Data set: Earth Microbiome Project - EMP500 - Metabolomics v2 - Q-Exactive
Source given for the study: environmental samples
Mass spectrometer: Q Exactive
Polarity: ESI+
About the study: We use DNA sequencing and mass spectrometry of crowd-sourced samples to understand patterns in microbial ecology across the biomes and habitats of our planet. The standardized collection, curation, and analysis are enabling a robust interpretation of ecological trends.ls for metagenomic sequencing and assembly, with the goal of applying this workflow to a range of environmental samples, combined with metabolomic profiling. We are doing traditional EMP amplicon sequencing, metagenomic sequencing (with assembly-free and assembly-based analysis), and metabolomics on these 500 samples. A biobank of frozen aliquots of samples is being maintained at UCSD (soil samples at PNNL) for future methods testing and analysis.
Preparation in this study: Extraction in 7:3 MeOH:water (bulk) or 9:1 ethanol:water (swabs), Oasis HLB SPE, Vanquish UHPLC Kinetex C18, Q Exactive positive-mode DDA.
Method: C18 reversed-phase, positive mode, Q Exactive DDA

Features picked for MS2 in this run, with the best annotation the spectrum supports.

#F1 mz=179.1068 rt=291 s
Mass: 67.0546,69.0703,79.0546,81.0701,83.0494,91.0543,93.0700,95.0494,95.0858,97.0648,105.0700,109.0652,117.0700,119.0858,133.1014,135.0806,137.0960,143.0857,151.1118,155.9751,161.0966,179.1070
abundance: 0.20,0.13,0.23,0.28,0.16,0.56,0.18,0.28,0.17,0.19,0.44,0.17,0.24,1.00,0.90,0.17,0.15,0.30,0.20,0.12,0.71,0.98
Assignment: Peaks explained: 161.0966 C11H13O+, 143.0857 C11H11+, 133.1014 C10H13+, 119.0858 C9H11+, 105.0700 C8H9+, 91.0543 C7H7+. C11H15O2+; most likely C11H14O2 as [M+H]+. No structure assigned.
Candidates, with the chance of each: Loliolide, CC1(C)CC(O)CC2(C)OC(=O)C=C12 as [M+H-H2O]+: 0.19; 4a,7-dimethyl-6,8a-dihydro-5H-chromen-2-one, CC1=CC2OC(=O)C=CC2(C)CC1 as [M+H]+: 0.04; something else: 0.77

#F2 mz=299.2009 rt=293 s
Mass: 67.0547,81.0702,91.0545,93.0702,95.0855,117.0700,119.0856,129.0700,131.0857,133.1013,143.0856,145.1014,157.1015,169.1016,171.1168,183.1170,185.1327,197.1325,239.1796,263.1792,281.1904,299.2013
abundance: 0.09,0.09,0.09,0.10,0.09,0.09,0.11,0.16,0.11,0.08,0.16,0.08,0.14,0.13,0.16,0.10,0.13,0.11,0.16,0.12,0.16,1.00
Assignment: Composition C20H27O2+; not identified further.

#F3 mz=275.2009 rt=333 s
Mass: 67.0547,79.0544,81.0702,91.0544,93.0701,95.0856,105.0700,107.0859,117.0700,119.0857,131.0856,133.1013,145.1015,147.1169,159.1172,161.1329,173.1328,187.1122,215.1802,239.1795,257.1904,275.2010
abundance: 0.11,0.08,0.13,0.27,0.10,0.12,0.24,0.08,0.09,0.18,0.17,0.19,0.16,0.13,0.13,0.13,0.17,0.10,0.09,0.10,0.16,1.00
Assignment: Fragment formulas: 105.0700 C8H9+, 91.0544 C7H7+. Composition C18H27O2+; not identified further. Likely class: Fatty Acyls.

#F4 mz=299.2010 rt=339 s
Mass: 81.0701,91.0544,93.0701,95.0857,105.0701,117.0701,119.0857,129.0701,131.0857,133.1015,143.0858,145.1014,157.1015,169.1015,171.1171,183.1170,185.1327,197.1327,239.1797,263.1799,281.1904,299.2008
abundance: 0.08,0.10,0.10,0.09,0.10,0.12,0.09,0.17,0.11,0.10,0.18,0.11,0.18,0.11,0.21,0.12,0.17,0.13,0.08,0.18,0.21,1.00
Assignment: Composition C20H27O2+; not identified further.

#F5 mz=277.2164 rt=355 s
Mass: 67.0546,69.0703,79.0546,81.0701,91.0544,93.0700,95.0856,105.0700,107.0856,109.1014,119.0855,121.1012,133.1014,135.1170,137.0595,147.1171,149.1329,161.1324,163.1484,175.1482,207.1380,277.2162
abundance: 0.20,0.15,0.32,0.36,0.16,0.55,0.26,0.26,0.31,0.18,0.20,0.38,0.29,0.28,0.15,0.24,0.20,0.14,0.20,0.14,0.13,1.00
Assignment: Assigned ions: 133.1014 C10H13+, 121.1012 C9H13+, 107.0856 C8H11+, 93.0700 C7H9+, 81.0701 C6H9+, 79.0546 C6H7+. Composition C18H29O2+; not identified further.

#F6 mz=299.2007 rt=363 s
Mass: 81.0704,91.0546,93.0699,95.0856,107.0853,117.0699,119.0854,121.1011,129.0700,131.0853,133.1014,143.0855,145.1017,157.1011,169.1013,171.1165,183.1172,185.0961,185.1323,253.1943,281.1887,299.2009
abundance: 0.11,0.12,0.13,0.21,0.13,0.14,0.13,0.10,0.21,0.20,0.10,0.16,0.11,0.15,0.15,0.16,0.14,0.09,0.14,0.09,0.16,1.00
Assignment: Composition C20H27O2+; not identified further.

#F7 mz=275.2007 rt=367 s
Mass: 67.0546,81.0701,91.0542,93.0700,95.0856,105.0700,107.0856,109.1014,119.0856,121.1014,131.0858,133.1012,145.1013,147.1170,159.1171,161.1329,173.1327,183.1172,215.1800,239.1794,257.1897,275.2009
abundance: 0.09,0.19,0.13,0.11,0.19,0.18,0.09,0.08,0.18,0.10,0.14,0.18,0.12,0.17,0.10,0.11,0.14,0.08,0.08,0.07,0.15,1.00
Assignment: Composition C18H27O2+; not identified further.

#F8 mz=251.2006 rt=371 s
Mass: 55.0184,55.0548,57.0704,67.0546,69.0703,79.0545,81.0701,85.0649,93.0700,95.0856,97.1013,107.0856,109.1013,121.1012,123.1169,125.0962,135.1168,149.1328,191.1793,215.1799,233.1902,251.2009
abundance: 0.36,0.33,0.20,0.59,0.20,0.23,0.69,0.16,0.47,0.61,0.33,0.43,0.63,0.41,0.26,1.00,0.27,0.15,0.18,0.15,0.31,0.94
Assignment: Composition C16H27O2+; not identified further.

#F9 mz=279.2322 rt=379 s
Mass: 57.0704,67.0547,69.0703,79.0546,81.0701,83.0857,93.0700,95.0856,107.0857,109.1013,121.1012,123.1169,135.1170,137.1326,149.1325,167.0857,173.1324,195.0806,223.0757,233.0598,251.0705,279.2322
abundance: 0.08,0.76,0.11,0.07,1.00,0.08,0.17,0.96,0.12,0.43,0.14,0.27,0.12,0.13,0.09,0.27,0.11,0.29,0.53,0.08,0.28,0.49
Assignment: Composition C18H31O2+; not identified further.

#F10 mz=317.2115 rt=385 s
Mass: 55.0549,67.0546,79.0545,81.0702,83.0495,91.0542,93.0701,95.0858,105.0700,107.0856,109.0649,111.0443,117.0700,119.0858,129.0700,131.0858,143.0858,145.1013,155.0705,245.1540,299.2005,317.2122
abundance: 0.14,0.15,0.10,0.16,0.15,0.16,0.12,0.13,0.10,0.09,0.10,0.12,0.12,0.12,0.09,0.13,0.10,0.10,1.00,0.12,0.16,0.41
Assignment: Composition C20H29O3+; not identified further.

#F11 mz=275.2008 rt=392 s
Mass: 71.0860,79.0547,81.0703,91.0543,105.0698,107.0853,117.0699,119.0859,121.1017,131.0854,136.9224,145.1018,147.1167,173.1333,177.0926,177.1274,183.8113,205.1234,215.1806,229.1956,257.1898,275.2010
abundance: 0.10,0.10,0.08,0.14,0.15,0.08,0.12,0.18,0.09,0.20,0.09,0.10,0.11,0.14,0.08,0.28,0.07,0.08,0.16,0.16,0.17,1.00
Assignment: Composition C18H27O2+; not identified further.

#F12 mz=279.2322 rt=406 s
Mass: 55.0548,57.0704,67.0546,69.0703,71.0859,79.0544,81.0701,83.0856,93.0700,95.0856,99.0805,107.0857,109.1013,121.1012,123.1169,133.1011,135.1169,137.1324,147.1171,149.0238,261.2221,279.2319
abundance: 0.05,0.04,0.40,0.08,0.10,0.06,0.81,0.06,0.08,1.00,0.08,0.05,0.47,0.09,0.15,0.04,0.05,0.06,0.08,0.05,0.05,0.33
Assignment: Main product ions: 109.1013 C8H13+, 95.0856 C7H11+, 81.0701 C6H9+. Composition C18H31O2+; not identified further.

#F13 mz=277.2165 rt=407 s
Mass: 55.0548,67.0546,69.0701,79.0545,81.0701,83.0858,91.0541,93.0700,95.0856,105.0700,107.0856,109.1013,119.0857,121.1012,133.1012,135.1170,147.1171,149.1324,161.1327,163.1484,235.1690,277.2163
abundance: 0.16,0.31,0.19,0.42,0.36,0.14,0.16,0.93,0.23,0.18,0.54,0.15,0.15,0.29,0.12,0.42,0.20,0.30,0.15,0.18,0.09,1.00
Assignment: Composition C18H29O2+; not identified further.

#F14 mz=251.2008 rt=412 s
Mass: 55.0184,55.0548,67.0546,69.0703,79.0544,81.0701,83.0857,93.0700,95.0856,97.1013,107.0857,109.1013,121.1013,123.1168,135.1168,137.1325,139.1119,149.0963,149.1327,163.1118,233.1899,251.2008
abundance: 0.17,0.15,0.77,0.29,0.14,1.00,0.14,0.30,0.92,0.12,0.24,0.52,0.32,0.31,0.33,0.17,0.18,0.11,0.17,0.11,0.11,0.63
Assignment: Composition C16H27O2+; not identified further.

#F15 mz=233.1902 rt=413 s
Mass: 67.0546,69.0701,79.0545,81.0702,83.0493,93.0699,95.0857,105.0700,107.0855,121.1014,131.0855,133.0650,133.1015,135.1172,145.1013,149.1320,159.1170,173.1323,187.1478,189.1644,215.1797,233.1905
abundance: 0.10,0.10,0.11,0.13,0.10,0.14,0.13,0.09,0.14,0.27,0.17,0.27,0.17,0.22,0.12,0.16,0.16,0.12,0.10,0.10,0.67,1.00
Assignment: Composition C16H25O+; not identified further.
